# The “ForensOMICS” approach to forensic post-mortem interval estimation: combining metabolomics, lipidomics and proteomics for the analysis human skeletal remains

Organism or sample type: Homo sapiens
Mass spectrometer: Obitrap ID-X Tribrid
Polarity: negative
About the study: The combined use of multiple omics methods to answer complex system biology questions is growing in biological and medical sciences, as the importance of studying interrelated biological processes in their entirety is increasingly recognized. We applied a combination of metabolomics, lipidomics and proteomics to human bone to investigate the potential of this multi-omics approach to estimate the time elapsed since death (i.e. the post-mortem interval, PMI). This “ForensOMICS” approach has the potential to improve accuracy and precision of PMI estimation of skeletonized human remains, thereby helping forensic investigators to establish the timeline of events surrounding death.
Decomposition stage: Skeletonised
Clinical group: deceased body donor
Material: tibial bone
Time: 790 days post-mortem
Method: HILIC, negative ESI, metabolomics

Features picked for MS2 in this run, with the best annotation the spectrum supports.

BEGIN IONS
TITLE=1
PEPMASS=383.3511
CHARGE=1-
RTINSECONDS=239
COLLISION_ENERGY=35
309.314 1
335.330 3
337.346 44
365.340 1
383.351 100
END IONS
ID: Main product ions: 337.346 C23H45O-, 335.330 C23H43O-. Ion formula C24H47O3-; adduct and structure open. Likely class: Fatty Acyls.

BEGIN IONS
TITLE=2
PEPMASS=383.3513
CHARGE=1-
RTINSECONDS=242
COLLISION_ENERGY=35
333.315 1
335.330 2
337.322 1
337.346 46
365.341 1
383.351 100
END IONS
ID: Assigned ions: 337.346 C23H45O-, 335.330 C23H43O-. Ion formula C24H47O3-; adduct and structure open. Likely class: Fatty Acyls.

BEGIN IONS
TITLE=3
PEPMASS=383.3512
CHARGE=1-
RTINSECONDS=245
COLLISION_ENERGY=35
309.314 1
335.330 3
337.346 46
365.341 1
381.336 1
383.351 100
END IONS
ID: Fragment formulas: 337.346 C23H45O-, 335.330 C23H43O-. Ion formula C24H47O3-; adduct and structure open. Likely class: Fatty Acyls.

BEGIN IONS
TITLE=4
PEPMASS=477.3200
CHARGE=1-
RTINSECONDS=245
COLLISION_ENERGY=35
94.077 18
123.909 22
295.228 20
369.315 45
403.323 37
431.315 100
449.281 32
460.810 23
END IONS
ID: Main product ions: 431.315 C27H43O4-, 403.323 C26H43O3-, 369.315 C26H41O-. Ion formula C28H45O6-; adduct and structure open.

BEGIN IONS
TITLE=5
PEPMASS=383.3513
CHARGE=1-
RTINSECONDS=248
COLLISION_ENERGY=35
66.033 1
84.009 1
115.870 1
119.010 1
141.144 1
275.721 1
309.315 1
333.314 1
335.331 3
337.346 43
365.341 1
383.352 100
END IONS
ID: Assigned ions: 337.346 C23H45O-, 335.331 C23H43O-. Ion formula C24H47O3-; adduct and structure open. Likely class: Fatty Acyls.

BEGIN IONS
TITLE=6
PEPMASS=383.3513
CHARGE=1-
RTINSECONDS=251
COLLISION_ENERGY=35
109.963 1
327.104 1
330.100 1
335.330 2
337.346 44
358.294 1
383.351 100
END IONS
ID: Peaks explained: 337.346 C23H45O-, 335.330 C23H43O-. Best ion formula, uncertain: C24H47O3-.

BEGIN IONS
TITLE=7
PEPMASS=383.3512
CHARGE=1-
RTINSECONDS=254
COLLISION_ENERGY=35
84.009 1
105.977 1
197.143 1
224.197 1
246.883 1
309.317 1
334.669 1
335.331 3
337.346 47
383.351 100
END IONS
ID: Main product ions: 337.346 C23H45O-, 335.331 C23H43O-. Ion formula C24H47O3-; adduct and structure open. Likely class: Fatty Acyls.

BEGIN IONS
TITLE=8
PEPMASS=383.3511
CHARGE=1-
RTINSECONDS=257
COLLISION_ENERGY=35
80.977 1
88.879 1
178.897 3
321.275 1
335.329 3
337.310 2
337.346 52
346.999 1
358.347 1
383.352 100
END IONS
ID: Fragments: 337.346 C23H45O-, 335.329 C23H43O-. Best ion formula, uncertain: C24H47O3-.

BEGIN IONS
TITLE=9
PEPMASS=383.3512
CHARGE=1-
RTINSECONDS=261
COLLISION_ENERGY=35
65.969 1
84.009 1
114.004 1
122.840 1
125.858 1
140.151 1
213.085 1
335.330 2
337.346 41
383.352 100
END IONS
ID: Main product ions: 337.346 C23H45O-, 335.330 C23H43O-. Ion formula C24H47O3-; adduct and structure open. Likely class: Fatty Acyls.

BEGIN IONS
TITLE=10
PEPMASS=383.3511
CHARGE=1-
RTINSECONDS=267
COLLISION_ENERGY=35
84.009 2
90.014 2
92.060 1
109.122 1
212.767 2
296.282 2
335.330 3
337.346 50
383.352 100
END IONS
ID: Assigned ions: 337.346 C23H45O-, 335.330 C23H43O-. Ion formula C24H47O3-; adduct and structure open. Likely class: Fatty Acyls.

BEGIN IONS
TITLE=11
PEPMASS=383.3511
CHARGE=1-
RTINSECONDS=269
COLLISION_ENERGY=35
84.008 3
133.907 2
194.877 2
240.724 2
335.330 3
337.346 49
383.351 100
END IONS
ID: Peaks explained: 337.346 C23H45O-, 335.330 C23H43O-. Ion formula C24H47O3-; adduct and structure open. Likely class: Fatty Acyls.

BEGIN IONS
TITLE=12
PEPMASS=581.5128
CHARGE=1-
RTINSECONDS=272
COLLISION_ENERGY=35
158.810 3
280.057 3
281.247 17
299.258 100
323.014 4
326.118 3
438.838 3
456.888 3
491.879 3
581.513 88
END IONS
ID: Peaks explained: 299.258 C18H35O3-, 281.247 C18H33O2-. Ion C36H69O5-, likely [M-H]- of C36H70O5; structure open.
Chance of each structure for C36H70O5 [M-H]-: 12-(12-hydroxyoctadecanoyloxy)octadecanoic acid, CCCCCCC(O)CCCCCCCCCCC(=O)OC(CCCCCC)CCCCCCCCCCC(=O)O, p=29%; 12-(7-hydroxyoctadecanoyloxy)octadecanoic acid, CCCCCCCCCCCC(O)CCCCCC(=O)OC(CCCCCC)CCCCCCCCCCC(=O)O, p=27%; 2-(12-hydroxyoctadecanoyloxy)octadecanoic acid, CCCCCCCCCCCCCCCCC(OC(=O)CCCCCCCCCCC(O)CCCCCC)C(=O)O, p=12%; 4-(12-hydroxyoctadecanoyloxy)octadecanoic acid, CCCCCCCCCCCCCCC(CCC(=O)O)OC(=O)CCCCCCCCCCC(O)CCCCCC, p=12%; 2-(18-hydroxyoctadecanoyloxy)octadecanoic acid, CCCCCCCCCCCCCCCCC(OC(=O)CCCCCCCCCCCCCCCCCO)C(=O)O, p=4%; something else, p=16%
